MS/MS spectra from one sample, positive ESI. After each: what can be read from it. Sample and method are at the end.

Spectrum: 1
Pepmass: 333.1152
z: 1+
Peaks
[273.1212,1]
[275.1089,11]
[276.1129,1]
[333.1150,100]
Ion formula C12H22NaO9+; adduct and structure open. Eluted at 2.2 min.

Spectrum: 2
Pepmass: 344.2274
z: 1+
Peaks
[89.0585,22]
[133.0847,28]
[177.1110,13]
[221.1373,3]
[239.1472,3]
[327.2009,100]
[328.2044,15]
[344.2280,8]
Best structure, with high confidence: heptaethylene glycol, OCCOCCOCCOCCOCCOCCOCCO (C14H30O8, [M+NH4]+). Likely class: Organooxygen compounds. Eluted at 2.3 min.
Ranked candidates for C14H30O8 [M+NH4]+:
heptaethylene glycol, OCCOCCOCCOCCOCCOCCOCCO, p=97%
none of these, p=3%

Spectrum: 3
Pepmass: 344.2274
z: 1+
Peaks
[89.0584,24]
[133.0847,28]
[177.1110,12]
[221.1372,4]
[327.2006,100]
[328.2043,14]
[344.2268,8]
Best structure, with high confidence: heptaethylene glycol, OCCOCCOCCOCCOCCOCCOCCO (C14H30O8, [M+NH4]+). Likely class: Organooxygen compounds. Eluted at 2.3 min.
Ranked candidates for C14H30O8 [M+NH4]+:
heptaethylene glycol, OCCOCCOCCOCCOCCOCCOCCO, p=97%
none of these, p=3%

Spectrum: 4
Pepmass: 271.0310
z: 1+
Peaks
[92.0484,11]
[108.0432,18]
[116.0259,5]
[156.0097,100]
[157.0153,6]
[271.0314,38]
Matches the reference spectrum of sulfamethizole. Formula C9H10N4O2S2, ion [M+H]+, structure n1nc(NS(=O)(=O)c2ccc(N)cc2)sc1C. (Benzenoids > Benzene and substituted derivatives). Eluted at 2.5 min.

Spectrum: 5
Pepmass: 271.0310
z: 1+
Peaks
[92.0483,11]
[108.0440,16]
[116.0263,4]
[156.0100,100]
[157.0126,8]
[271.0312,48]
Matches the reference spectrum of sulfamethizole. Formula C9H10N4O2S2, ion [M+H]+, structure s1c(C)nnc1NS(=O)(=O)c1ccc(N)cc1. (Benzenoids / Benzene and substituted derivatives). Eluted at 2.5 min.

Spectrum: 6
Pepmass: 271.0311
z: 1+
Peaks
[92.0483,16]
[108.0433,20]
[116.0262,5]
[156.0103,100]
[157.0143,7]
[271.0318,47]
Neutral formula C9H10N4O2S2 ([M+H]+); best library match sulfamethizole, SMILES Cc1nnc(NS(=O)(=O)c2ccc(N)cc2)s1. (Benzenoids > Benzene and substituted derivatives). Eluted at 2.5 min.

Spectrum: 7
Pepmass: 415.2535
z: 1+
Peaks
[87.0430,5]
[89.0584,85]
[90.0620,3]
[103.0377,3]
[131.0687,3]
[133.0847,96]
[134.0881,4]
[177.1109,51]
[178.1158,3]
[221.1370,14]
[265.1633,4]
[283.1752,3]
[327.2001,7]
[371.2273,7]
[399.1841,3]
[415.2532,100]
Fragment formulas: 221.1370 C10H21O5+, 177.1109 C8H17O4+, 133.0847 C6H13O3+. [M+H]+ of Nonaethylene glycol (C18H38O10); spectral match. OCCOCCOCCOCCOCCOCCOCCOCCOCCO. Belongs to Organic oxygen compounds / Organooxygen compounds. Eluted at 2.6 min.

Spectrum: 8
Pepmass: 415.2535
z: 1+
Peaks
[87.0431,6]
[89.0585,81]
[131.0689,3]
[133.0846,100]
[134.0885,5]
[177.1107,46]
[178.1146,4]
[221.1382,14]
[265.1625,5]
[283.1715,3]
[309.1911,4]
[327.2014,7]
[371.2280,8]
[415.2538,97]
Nonaethylene glycol, C18H38O10, [M+H]+, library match (level 2). SMILES C(COCCO)OCCOCCOCCOCCOCCOCCOCCO. Class: Organic oxygen compounds / Organooxygen compounds. Eluted at 2.6 min.

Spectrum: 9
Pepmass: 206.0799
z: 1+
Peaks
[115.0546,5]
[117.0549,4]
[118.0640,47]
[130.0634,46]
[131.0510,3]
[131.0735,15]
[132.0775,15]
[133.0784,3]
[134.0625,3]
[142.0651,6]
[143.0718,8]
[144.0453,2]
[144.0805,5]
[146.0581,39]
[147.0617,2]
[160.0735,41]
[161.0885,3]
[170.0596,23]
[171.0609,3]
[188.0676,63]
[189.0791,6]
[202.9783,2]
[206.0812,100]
Putatively Indolelactic acid (C11H11NO3, [M+H]+): O=C(O)C(O)Cc1c[nH]c2ccccc12. (Organoheterocyclic compounds > Indoles and derivatives). Eluted at 2.8 min.

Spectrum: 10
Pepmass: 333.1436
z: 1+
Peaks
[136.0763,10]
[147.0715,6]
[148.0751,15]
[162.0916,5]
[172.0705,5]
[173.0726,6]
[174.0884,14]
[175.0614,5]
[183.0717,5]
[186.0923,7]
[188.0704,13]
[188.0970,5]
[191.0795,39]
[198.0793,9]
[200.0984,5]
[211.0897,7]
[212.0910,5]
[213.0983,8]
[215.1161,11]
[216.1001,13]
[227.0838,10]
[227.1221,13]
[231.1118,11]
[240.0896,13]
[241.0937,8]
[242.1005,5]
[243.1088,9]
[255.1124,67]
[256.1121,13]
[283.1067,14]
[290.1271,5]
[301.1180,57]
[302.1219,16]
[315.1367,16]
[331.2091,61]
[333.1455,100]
Ion C17H21N2O5+, likely [M+H]+ of C17H20N2O5; structure open. Eluted at 3.3 min.

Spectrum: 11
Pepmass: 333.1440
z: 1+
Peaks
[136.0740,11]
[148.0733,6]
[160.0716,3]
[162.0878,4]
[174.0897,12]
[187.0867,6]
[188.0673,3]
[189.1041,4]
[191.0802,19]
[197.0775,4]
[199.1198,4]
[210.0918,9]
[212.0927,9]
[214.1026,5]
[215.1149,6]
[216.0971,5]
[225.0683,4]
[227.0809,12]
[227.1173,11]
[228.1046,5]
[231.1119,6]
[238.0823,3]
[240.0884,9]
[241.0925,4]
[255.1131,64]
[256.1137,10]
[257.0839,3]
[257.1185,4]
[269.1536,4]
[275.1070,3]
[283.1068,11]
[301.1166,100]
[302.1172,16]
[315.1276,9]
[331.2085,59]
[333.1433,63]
Ion C17H21N2O5+, likely [M+H]+ of C17H20N2O5; structure open. Eluted at 3.3 min.

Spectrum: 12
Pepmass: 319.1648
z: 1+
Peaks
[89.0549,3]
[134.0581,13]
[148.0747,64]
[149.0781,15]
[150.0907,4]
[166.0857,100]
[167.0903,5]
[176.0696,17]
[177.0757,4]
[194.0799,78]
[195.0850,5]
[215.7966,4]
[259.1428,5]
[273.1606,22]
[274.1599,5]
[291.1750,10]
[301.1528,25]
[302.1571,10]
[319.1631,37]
Ion C17H23N2O4+, likely [M+H]+ of C17H22N2O4; structure open. Eluted at 3.4 min.

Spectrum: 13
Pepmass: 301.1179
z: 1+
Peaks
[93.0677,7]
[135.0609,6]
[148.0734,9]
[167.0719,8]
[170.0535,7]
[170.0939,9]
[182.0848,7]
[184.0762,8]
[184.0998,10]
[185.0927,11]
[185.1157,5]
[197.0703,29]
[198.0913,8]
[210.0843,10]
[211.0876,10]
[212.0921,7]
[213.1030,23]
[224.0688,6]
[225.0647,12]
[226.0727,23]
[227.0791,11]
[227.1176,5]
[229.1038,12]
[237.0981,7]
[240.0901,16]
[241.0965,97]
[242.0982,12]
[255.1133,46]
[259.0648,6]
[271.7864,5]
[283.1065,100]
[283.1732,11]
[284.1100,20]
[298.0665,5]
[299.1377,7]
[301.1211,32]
Ion formula C16H17N2O4+; adduct and structure open. Eluted at 3.4 min.

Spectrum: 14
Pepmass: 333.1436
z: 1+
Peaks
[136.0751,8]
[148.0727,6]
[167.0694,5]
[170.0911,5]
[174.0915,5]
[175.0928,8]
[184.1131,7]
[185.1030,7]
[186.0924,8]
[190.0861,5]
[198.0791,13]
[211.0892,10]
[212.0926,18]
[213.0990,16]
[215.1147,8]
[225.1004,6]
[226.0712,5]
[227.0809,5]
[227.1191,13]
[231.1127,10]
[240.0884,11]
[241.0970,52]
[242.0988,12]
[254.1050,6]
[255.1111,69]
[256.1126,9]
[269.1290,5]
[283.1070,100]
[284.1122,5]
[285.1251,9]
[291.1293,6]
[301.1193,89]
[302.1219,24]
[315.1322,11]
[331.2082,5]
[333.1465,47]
Ion C17H21N2O5+, likely [M+H]+ of C17H20N2O5; structure open. Eluted at 3.5 min.

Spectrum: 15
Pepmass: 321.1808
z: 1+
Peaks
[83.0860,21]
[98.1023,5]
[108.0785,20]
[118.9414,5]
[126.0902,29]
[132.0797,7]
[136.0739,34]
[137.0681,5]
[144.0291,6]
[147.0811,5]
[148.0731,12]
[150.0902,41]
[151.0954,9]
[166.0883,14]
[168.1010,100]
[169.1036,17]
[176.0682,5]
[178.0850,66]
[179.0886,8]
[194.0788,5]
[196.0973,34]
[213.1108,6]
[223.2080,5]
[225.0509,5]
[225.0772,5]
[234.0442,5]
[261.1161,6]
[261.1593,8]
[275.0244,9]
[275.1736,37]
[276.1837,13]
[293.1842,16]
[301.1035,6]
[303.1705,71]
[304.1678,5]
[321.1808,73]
Ion C17H25N2O4+, likely [M+H]+ of C17H24N2O4; structure open. Eluted at 3.5 min.

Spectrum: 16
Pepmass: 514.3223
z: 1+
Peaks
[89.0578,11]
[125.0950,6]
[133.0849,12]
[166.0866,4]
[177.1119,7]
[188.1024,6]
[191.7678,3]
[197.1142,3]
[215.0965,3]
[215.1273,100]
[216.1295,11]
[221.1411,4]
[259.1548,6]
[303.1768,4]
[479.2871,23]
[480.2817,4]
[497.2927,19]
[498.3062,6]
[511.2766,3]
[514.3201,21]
Ion C23H48NO11+, likely [M+NH4]+ of C23H44O11; structure open. Eluted at 3.8 min.
Ranked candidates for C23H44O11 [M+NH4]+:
O=C(O)CCCCCCCC(=O)OCCOCCOCCOCCOCCOCCOCCO (in silico), p=20%
none of these, p=80%

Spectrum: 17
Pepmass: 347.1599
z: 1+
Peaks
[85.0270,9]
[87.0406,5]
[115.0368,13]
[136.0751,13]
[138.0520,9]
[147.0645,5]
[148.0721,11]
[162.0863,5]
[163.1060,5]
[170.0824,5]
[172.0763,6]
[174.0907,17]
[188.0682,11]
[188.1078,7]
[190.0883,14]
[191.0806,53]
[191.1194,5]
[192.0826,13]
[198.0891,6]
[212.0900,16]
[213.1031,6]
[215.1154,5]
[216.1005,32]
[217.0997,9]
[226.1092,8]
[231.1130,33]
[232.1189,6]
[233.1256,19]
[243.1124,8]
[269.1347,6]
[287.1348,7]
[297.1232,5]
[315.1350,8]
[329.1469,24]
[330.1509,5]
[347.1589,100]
Best ion formula, uncertain: C18H23N2O5+. Eluted at 3.8 min.

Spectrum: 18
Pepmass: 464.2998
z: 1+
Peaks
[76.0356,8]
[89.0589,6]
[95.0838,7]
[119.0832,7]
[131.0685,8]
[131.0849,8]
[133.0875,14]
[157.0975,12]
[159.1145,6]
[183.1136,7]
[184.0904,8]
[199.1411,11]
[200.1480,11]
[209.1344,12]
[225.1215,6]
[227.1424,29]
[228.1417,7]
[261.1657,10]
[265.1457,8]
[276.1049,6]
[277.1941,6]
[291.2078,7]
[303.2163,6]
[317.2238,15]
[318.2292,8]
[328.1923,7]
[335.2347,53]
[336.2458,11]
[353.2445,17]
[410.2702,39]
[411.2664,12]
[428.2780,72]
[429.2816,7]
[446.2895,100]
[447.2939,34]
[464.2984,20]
Fragments: 446.2895 C26H40NO5+, 428.2780 C26H38NO4+. Ion C26H42NO6+, likely [M+H]+ of C26H41NO6; structure open. Likely class: Steroids and steroid derivatives. Eluted at 3.9 min.
Ranked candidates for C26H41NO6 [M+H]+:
7-oxo-glycodeoxycholate, CC(CCC(=O)NCC(=O)O)C1CCC2C3C(=O)CC4CC(O)CCC4(C)C3CC(O)C12C, p=44%
none of these, p=56%

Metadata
Organism: Homo sapiens
MS platform: maXis impact HD
Extract: 90% ethanol-water
Material: stool (fecal swab)
Method: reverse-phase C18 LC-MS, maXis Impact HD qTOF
Title: American Gut Phase 1 - Metabolomics
Repository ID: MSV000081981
